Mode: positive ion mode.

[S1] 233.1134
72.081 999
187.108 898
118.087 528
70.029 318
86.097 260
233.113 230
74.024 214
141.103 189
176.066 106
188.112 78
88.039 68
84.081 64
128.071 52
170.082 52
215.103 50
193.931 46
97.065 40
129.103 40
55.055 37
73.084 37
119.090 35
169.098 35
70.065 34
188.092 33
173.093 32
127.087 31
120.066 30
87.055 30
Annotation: Ion formula C9H17N2O5+; adduct and structure open. (p = 1.00). Observed at 0.4 min.
Peak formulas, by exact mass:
  70.029 C3H4NO+
  72.081 C4H10N+
  74.024 C2H4NO2+
  84.081 C5H10N+
  86.097 C5H12N+
  88.039 C3H6NO2+
  97.065 C6H9O+
  118.087 C5H12NO2+
  128.071 C6H10NO2+
  129.103 C6H13N2O+
  141.103 C7H13N2O+ (C2H4O4 lost)
  170.082 C8H12NO3+ (CH5NO2 lost)
  187.108 C8H15N2O3+ (CH2O2 lost)
  215.103 C9H15N2O4+ (H2O lost)
  233.113 C9H17N2O5+ (precursor)

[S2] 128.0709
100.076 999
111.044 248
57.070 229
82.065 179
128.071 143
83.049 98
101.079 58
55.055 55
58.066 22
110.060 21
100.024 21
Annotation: Ion formula C6H10NO2+; adduct and structure open. (p = 0.98). Observed at 0.4 min.
Peak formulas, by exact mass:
  55.055 C4H7+ (C2H3NO2 lost)
  57.070 C4H9+ (C2HNO2 lost)
  82.065 C5H8N+ (CH2O2 lost)
  83.049 C5H7O+ (CH3NO lost)
  100.076 C5H10NO+ (CO lost)
  111.044 C6H7O2+ (NH3 lost)
  128.071 C6H10NO2+ (precursor)

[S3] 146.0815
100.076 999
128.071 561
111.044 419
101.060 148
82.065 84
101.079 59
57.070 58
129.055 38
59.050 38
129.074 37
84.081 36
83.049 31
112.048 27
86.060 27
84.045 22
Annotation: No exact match. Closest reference: adipic acid, O=C(O)CCCCC(=O)O ([M+H]+ 147.0652), shifted by -0.9840 (+HN -O). (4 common, 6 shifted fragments) Formula C6H11NO3, [M+H]+. Likely change: O replaced by NH (such as acid to amide). The formula is firmer than the structure. Observed at 0.4 min.
Peak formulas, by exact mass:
  59.050 C3H7O+ (C3H5NO2 lost)
  82.065 C5H8N+ (CH2O2 + H2O lost)
  83.049 C5H7O+ (CH5NO2 lost)
  84.045 C4H6NO+ (C2H6O2 lost)
  86.060 C4H8NO+ (C2H4O2 lost)
  100.076 C5H10NO+ (CH2O2 lost)
  101.060 C5H9O2+ (CH3NO lost)
  111.044 C6H7O2+ (H2O + NH3 lost)
  128.071 C6H10NO2+ (H2O lost)
  129.055 C6H9O3+ (NH3 lost)

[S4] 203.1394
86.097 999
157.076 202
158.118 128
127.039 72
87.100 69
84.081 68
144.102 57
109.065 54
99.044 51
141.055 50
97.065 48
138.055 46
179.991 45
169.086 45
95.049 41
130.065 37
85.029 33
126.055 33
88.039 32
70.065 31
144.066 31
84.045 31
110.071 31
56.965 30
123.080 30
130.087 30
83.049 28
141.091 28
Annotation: C9H19N2O3+; most likely C9H18N2O3 as [M+H]+. No structure assigned. (p = 0.94). Observed at 0.4 min.
Peak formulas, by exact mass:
  84.081 C5H10N+
  86.097 C5H12N+
  95.049 C6H7O+
  97.065 C6H9O+
  99.044 C5H7O2+
  109.065 C7H9O+ (C2H10N2O2 lost)
  144.102 C7H14NO2+ (C2H5NO lost)
  158.118 C8H16NO2+ (CH3NO lost)
Chance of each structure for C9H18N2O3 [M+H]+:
  Leu-ala, CC(C)CC(N)C(=O)NC(C)C(=O)O: 21%
  H-ile-ala-oh, CCC(C)C(N)C(=O)NC(C)C(=O)O: 6%
  other: 73%

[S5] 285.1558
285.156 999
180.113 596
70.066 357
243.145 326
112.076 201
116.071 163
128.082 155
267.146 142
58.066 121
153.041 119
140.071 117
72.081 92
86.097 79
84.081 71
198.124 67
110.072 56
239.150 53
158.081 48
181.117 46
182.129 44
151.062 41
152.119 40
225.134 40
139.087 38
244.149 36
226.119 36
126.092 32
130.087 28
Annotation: C12H21N4O4+; most likely C12H20N4O4 as [M+H]+. No structure assigned. Likely class: Carboxylic acids and derivatives. (p = 0.83). Observed at 0.4 min.
Peak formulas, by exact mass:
  58.066 C3H8N+
  70.066 C4H8N+
  72.081 C4H10N+
  84.081 C5H10N+
  86.097 C5H12N+
  110.072 C5H8N3+
  112.076 C6H10NO+
  116.071 C5H10NO2+
  126.092 C7H12NO+
  128.082 C5H10N3O+
  139.087 C7H11N2O+
  140.071 C7H10NO2+
  151.062 C6H7N4O+
  152.119 C8H14N3+
  153.041 C5H5N4O2+
  158.081 C7H12NO3+
  180.113 C9H14N3O+
  182.129 C9H16N3O+
  198.124 C9H16N3O2+ (C3H5NO2 lost)
  225.134 C10H17N4O2+ (C2H4O2 lost)
  226.119 C10H16N3O3+ (C2H5NO lost)
  239.150 C11H19N4O2+ (CH2O2 lost)
  243.145 C10H19N4O3+ (C2H2O lost)
  267.146 C12H19N4O3+ (H2O lost)
  285.156 C12H21N4O4+ (precursor)

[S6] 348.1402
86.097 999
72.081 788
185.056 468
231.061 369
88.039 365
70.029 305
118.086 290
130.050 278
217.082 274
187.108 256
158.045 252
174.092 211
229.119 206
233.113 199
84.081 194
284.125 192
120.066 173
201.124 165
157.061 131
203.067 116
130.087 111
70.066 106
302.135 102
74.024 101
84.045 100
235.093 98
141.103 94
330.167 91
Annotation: C13H22N3O8+; most likely C13H21N3O8 as [M+H]+. No structure assigned. (p = 0.99). Observed at 0.4 min.
Peak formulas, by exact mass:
  70.029 C3H4NO+
  70.066 C4H8N+
  72.081 C4H10N+
  74.024 C2H4NO2+
  84.045 C4H6NO+
  84.081 C5H10N+
  86.097 C5H12N+
  88.039 C3H6NO2+
  118.086 C5H12NO2+
  120.066 C4H10NO3+
  130.050 C5H8NO3+
  130.087 C6H12NO2+
  141.103 C7H13N2O+
  157.061 C6H9N2O3+
  158.045 C6H8NO4+
  174.092 C11H12NO+
  185.056 C7H9N2O4+
  187.108 C8H15N2O3+
  201.124 C9H17N2O3+
  203.067 C7H11N2O5+
  217.082 C8H13N2O5+
  229.119 C10H17N2O4+
  231.061 C8H11N2O6+
  233.113 C9H17N2O5+
  235.093 C8H15N2O6+
  284.125 C12H18N3O5+ (CH2O2 + H2O lost)
  302.135 C12H20N3O6+ (CH2O2 lost)
Chance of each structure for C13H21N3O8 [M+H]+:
  Asp-Asp-Val, CC(C)C(NC(=O)C(CC(=O)O)NC(=O)C(N)CC(=O)O)C(=O)O: 47%
  other: 53%

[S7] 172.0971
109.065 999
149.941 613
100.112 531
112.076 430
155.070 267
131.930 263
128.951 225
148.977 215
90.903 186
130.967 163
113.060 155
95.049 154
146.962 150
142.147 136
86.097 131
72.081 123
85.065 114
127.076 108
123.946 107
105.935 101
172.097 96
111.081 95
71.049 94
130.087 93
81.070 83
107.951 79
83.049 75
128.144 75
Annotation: Ion formula C8H14NO3+; adduct and structure open. (p = 0.98). Observed at 0.5 min.
Peak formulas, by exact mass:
  71.049 C4H7O+
  72.081 C4H10N+
  81.070 C6H9+ (C2H5NO3 lost)
  83.049 C5H7O+ (C3H7NO2 lost)
  85.065 C5H9O+ (C3H5NO2 lost)
  86.097 C5H12N+ (C3H2O3 lost)
  95.049 C6H7O+ (C2H7NO2 lost)
  100.112 C6H14N+ (C2O3 lost)
  109.065 C7H9O+ (CH5NO2 lost)
  111.081 C7H11O+ (CH3NO2 lost)
  112.076 C6H10NO+ (C2H4O2 lost)
  113.060 C6H9O2+ (C2H5NO lost)
  127.076 C7H11O2+ (CH3NO lost)
  130.087 C6H12NO2+ (C2H2O lost)
  155.070 C8H11O3+ (NH3 lost)
  172.097 C8H14NO3+ (precursor)

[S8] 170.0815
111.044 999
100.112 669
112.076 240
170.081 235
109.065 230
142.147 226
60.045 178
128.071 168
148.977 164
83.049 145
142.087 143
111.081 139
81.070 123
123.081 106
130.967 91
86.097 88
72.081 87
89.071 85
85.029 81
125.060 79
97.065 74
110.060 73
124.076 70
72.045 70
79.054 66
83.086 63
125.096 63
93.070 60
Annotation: Ion formula C8H12NO3+; adduct and structure open. (p = 0.99). Observed at 0.5 min.
Peak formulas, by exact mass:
  60.045 C2H6NO+
  72.045 C3H6NO+ (C5H6O2 lost)
  72.081 C4H10N+ (C4H2O3 lost)
  79.054 C6H7+ (C2H5NO3 lost)
  81.070 C6H9+ (C2H3NO3 lost)
  83.049 C5H7O+ (C3H5NO2 lost)
  83.086 C6H11+ (C2HNO3 lost)
  85.029 C4H5O2+ (C4H7NO lost)
  86.097 C5H12N+ (C3O3 lost)
  93.070 C7H9+ (CH3NO3 lost)
  97.065 C6H9O+ (C2H3NO2 lost)
  109.065 C7H9O+ (CH3NO2 lost)
  110.060 C6H8NO+ (C2H4O2 lost)
  111.044 C6H7O2+ (C2H5NO lost)
  111.081 C7H11O+ (CHNO2 lost)
  112.076 C6H10NO+ (C2H2O2 lost)
  124.076 C7H10NO+ (CH2O2 lost)
  125.060 C7H9O2+ (CH3NO lost)
  128.071 C6H10NO2+ (C2H2O lost)
  142.087 C7H12NO2+ (CO lost)
  170.081 C8H12NO3+ (precursor)

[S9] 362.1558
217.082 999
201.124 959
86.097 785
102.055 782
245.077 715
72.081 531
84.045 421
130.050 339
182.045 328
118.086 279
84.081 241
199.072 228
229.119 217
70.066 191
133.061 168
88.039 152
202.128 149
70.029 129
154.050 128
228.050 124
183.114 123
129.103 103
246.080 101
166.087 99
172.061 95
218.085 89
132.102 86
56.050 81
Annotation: C14H24N3O8+; most likely C14H23N3O8 as [M+H]+. No structure assigned. (p = 1.00). Observed at 0.5 min.
Peak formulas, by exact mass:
  56.050 C3H6N+
  70.029 C3H4NO+
  70.066 C4H8N+
  72.081 C4H10N+
  84.045 C4H6NO+
  84.081 C5H10N+
  86.097 C5H12N+
  88.039 C3H6NO2+
  102.055 C4H8NO2+
  118.086 C5H12NO2+
  129.103 C6H13N2O+
  130.050 C5H8NO3+
  132.102 C6H14NO2+
  133.061 C4H9N2O3+
  154.050 C7H8NO3+
  166.087 C9H12NO2+
  172.061 C7H10NO4+
  182.045 C8H8NO4+
  183.114 C9H15N2O2+
  199.072 C8H11N2O4+
  201.124 C9H17N2O3+
  217.082 C8H13N2O5+
  228.050 C9H10NO6+
  229.119 C10H17N2O4+
  245.077 C9H13N2O6+
Chance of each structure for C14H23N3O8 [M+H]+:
  Asp-Glu-Val, CC(C)C(NC(=O)C(CCC(=O)O)NC(=O)C(N)CC(=O)O)C(=O)O: 45%
  other: 55%

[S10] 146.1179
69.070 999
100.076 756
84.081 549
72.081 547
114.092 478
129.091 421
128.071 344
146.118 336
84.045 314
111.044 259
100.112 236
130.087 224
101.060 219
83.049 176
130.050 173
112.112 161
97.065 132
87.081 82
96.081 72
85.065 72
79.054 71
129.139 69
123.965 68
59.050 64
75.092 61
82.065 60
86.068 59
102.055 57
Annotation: Ion formula C7H16NO2+; adduct and structure open. (p = 1.00). Observed at 0.5 min.
Peak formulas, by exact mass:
  59.050 C3H7O+ (C4H9NO lost)
  69.070 C5H9+ (C2H7NO2 lost)
  72.081 C4H10N+ (C3H6O2 lost)
  79.054 C6H7+ (CH9NO2 lost)
  82.065 C5H8N+ (C2H8O2 lost)
  83.049 C5H7O+ (C2H9NO lost)
  84.045 C4H6NO+ (C3H10O lost)
  84.081 C5H10N+ (C2H6O2 lost)
  85.065 C5H9O+ (C2H7NO lost)
  87.081 C5H11O+ (C2H5NO lost)
  96.081 C6H10N+ (CH6O2 lost)
  97.065 C6H9O+ (CH7NO lost)
  100.076 C5H10NO+ (C2H6O lost)
  100.112 C6H14N+ (CH2O2 lost)
  101.060 C5H9O2+ (C2H7N lost)
  102.055 C4H8NO2+ (C3H8 lost)
  114.092 C6H12NO+ (CH4O lost)
  129.091 C7H13O2+ (NH3 lost)
  130.087 C6H12NO2+ (CH4 lost)
  146.118 C7H16NO2+ (precursor)

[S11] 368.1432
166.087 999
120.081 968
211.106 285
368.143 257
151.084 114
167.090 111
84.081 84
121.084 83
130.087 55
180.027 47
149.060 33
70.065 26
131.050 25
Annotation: C14H23N3NaO7+; most likely C14H23N3O7 as [M+Na]+. No structure assigned. (p = 0.91). Observed at 0.5 min.
Peak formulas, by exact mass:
  84.081 C5H10N+
  120.081 C8H10N+
  130.087 C6H12NO2+
  151.084 C6H12N2NaO+
  166.087 C9H12NO2+
  180.027 C6H7NNaO4+
  211.106 C8H16N2NaO3+
  368.143 C14H23N3NaO7+ (precursor)
Chance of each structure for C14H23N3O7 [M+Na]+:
  CC(=O)NCCCCC(NC(=O)C(CC(=O)O)NC(C)=O)C(=O)O (in silico): 15%
  other: 85%

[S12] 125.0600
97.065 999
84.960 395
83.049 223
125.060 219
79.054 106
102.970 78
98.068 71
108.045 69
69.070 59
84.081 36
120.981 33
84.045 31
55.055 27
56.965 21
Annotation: Ion formula C7H9O2+; adduct and structure open. (p = 0.94). Observed at 0.5 min.
Peak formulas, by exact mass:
  69.070 C5H9+ (C2O2 lost)
  79.054 C6H7+ (CH2O2 lost)
  83.049 C5H7O+ (C2H2O lost)
  97.065 C6H9O+ (CO lost)
  125.060 C7H9O2+ (precursor)

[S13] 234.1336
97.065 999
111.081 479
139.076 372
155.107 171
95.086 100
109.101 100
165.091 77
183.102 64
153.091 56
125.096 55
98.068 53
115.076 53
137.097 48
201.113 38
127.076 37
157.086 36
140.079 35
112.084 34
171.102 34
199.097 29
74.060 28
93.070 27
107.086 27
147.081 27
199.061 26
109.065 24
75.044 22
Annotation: Ion formula C10H20NO5+; adduct and structure open. (p = 1.00). Observed at 0.5 min.
Peak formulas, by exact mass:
  95.086 C7H11+
  97.065 C6H9O+
  109.101 C8H13+
  111.081 C7H11O+
  115.076 C6H11O2+
  125.096 C8H13O+
  139.076 C8H11O2+ (C2H9NO3 lost)
  153.091 C9H13O2+ (CH7NO3 lost)
  155.107 C9H15O2+ (CH5NO3 lost)

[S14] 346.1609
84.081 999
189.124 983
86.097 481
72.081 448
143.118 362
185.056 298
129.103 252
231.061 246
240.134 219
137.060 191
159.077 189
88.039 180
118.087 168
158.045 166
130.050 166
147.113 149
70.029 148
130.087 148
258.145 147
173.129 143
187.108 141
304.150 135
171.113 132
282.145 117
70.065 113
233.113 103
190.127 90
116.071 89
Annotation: C14H24N3O7+; most likely C14H23N3O7 as [M+H]+. No structure assigned. (p = 0.99). Observed at 0.5 min.
Peak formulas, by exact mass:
  70.029 C3H4NO+
  70.065 C4H8N+
  72.081 C4H10N+
  84.081 C5H10N+
  86.097 C5H12N+
  88.039 C3H6NO2+
  116.071 C5H10NO2+
  118.087 C5H12NO2+
  129.103 C6H13N2O+
  130.050 C5H8NO3+
  130.087 C6H12NO2+
  137.060 C8H9O2+
  143.118 C7H15N2O+
  147.113 C6H15N2O2+
  158.045 C6H8NO4+
  159.077 C6H11N2O3+
  171.113 C8H15N2O2+
  173.129 C8H17N2O2+
  185.056 C7H9N2O4+
  187.108 C8H15N2O3+
  189.124 C8H17N2O3+
  231.061 C8H11N2O6+
  233.113 C9H17N2O5+
  240.134 C11H18N3O3+
  258.145 C11H20N3O4+ (C3H4O3 lost)
  282.145 C13H20N3O4+ (CH2O2 + H2O lost)
  304.150 C12H22N3O6+ (C2H2O lost)
Chance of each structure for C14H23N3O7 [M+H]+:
  CC(=O)NCCCCC(NC(=O)C(CC(=O)O)NC(C)=O)C(=O)O (in silico): 15%
  other: 85%

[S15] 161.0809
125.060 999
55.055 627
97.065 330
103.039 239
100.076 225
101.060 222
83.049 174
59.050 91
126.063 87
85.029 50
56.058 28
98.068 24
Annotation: C7H13O4+; most likely C7H12O4 as [M+H]+. No structure assigned. (p = 0.99). Observed at 0.5 min.
Peak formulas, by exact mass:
  55.055 C4H7+
  59.050 C3H7O+
  83.049 C5H7O+ (C2H6O3 lost)
  85.029 C4H5O2+ (C3H8O2 lost)
  97.065 C6H9O+ (CH2O2 + H2O lost)
  101.060 C5H9O2+ (C2H4O2 lost)
  103.039 C4H7O3+ (C3H6O lost)
  125.060 C7H9O2+ (2 H2O lost)

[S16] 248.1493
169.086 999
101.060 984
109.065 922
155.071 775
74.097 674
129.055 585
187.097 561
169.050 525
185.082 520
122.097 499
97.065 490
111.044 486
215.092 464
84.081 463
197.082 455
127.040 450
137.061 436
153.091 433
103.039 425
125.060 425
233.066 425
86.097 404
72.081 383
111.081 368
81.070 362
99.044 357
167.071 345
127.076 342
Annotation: Ion formula C11H22NO5+; adduct and structure open. (p = 0.92). Observed at 0.6 min.
Peak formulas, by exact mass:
  81.070 C6H9+
  97.065 C6H9O+
  99.044 C5H7O2+
  101.060 C5H9O2+
  103.039 C4H7O3+
  109.065 C7H9O+
  111.044 C6H7O2+
  111.081 C7H11O+
  125.060 C7H9O2+
  127.040 C6H7O3+
  127.076 C7H11O2+
  129.055 C6H9O3+
  137.061 C8H9O2+
  153.091 C9H13O2+ (C2H9NO3 lost)
  155.071 C8H11O3+ (C3H11NO2 lost)
  167.071 C9H11O3+ (C2H11NO2 lost)
  169.086 C9H13O3+ (C2H9NO2 lost)
  185.082 C9H13O4+ (C2H9NO lost)
  187.097 C9H15O4+ (C2H7NO lost)

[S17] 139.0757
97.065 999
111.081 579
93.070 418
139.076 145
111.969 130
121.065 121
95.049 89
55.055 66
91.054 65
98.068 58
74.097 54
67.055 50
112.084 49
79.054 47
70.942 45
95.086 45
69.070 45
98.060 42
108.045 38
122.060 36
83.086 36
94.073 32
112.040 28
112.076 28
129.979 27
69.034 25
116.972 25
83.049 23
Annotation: Ion formula C8H11O2+; adduct and structure open. (p = 0.93) May be an in-source fragment of S13. Observed at 0.6 min.
Peak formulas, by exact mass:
  55.055 C4H7+ (C4H4O2 lost)
  67.055 C5H7+ (C3H4O2 lost)
  69.070 C5H9+ (C3H2O2 lost)
  79.054 C6H7+ (C2H4O2 lost)
  91.054 C7H7+ (CH4O2 lost)
  93.070 C7H9+ (CH2O2 lost)
  95.049 C6H7O+ (C2H4O lost)
  95.086 C7H11+ (CO2 lost)
  97.065 C6H9O+ (C2H2O lost)
  111.081 C7H11O+ (CO lost)
  121.065 C8H9O+ (H2O lost)
  139.076 C8H11O2+ (precursor)

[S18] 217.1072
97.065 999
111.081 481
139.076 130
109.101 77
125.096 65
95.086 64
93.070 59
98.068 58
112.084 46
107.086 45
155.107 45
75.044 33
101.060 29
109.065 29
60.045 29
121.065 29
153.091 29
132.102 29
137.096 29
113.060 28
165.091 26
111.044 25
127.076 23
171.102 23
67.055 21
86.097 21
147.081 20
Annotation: Ion formula C10H17O5+; adduct and structure open. (p = 1.00). Observed at 0.6 min.
Peak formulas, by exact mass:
  93.070 C7H9+
  95.086 C7H11+
  97.065 C6H9O+
  107.086 C8H11+
  109.101 C8H13+
  111.081 C7H11O+
  125.096 C8H13O+ (C2H4O4 lost)
  139.076 C8H11O2+ (C2H6O3 lost)
  155.107 C9H15O2+ (CH2O3 lost)

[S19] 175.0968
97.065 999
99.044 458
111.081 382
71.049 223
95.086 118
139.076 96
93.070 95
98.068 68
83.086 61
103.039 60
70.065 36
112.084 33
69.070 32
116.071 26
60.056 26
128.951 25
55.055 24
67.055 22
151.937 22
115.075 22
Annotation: C8H15O4+; most likely C8H14O4 as [M+H]+. No structure assigned. (p = 0.83). Observed at 0.6 min.
Peak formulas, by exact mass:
  71.049 C4H7O+
  83.086 C6H11+ (C2H4O4 lost)
  93.070 C7H9+ (CH6O4 lost)
  95.086 C7H11+ (CH4O4 lost)
  97.065 C6H9O+ (C2H6O3 lost)
  99.044 C5H7O2+ (C3H8O2 lost)
  103.039 C4H7O3+ (C4H8O lost)
  111.081 C7H11O+ (CH2O2 + H2O lost)
  139.076 C8H11O2+ (2 H2O lost)

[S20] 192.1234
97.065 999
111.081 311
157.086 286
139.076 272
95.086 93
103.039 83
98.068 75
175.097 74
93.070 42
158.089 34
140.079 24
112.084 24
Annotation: Ion formula C8H18NO4+; adduct and structure open. (p = 1.00). Observed at 0.6 min.
Peak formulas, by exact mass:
  93.070 C7H9+ (CH9NO4 lost)
  95.086 C7H11+ (CH7NO4 lost)
  97.065 C6H9O+ (C2H9NO3 lost)
  103.039 C4H7O3+ (C4H11NO lost)
  111.081 C7H11O+ (CH7NO3 lost)
  139.076 C8H11O2+ (2 H2O + NH3 lost)
  157.086 C8H13O3+ (H2O + NH3 lost)
  175.097 C8H15O4+ (NH3 lost)

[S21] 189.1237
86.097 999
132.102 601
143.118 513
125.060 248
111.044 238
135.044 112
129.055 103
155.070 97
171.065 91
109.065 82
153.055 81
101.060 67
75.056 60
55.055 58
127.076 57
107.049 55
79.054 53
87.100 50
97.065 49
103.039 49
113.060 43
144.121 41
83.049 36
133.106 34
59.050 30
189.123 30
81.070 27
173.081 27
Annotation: Ion formula C8H17N2O3+; adduct and structure open. (p = 1.00). Observed at 0.6 min.
Peak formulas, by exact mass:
  55.055 C4H7+
  75.056 C2H7N2O+
  79.054 C6H7+
  86.097 C5H12N+
  97.065 C6H9O+ (C2H8N2O2 lost)
  101.060 C5H9O2+ (C3H8N2O lost)
  103.039 C4H7O3+ (C4H10N2 lost)
  107.049 C7H7O+ (CH10N2O2 lost)
  109.065 C7H9O+ (CH8N2O2 lost)
  111.044 C6H7O2+ (C2H10N2O lost)
  113.060 C6H9O2+ (C2H8N2O lost)
  125.060 C7H9O2+ (CH8N2O lost)
  127.076 C7H11O2+ (CH6N2O lost)
  129.055 C6H9O3+ (C2H8N2 lost)
  132.102 C6H14NO2+ (C2H3NO lost)
  143.118 C7H15N2O+ (CH2O2 lost)
  189.123 C8H17N2O3+ (precursor)

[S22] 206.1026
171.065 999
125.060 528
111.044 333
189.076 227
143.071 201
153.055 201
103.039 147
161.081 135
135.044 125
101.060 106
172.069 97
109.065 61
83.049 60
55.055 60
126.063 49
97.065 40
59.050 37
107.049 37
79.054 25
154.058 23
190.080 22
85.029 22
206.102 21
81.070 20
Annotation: C8H16NO5+; most likely C8H12O5 as [M+NH4]+. No structure assigned. (p = 0.98). Observed at 0.6 min.
Peak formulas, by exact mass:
  55.055 C4H7+
  83.049 C5H7O+
  101.060 C5H9O2+
  103.039 C4H7O3+
  109.065 C7H9O+ (CH7NO4 lost)
  111.044 C6H7O2+ (C2H9NO3 lost)
  125.060 C7H9O2+ (CH7NO3 lost)
  135.044 C8H7O2+ (H9NO3 lost)
  143.071 C7H11O3+ (CH5NO2 lost)
  153.055 C8H9O3+ (2 H2O + NH3 lost)
  161.081 C7H13O4+ (CH3NO lost)
  171.065 C8H11O4+ (H2O + NH3 lost)
  189.076 C8H13O5+ (NH3 lost)
  206.102 C8H16NO5+ (precursor)

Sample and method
Source: Mus musculus
MS platform: Q Exactive
Material: feces
Treatment: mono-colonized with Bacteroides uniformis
Dataset: Mono-Colonized GF Reporter Mice
Accession: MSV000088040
